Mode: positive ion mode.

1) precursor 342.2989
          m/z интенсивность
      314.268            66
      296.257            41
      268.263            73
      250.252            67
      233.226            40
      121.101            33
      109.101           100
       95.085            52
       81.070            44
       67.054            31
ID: Ion C20H40NO3+, likely [M+H]+ of C20H39NO3; structure open. (p = 0.80). Eluted at 399 s.
Annotated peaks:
  67.054 C5H7+
  81.070 C6H9+
  95.085 C7H11+
  109.101 C8H13+
  233.226 C17H29+
  250.252 C17H32N+
  268.263 C17H34NO+
  296.257 C18H34NO2+
  314.268 C18H36NO3+

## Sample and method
Organism or sample type: Alternaria
Instrument: Q Exactive
Study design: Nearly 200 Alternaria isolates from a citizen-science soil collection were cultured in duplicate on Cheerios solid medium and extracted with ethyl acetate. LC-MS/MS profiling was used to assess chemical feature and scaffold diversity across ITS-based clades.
Material: fungal culture extract
Method: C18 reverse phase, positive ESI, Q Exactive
Extract: ethyl acetate
Time: 3 weeks
Study: Chemical and Genetic Fungal Diversity
Repository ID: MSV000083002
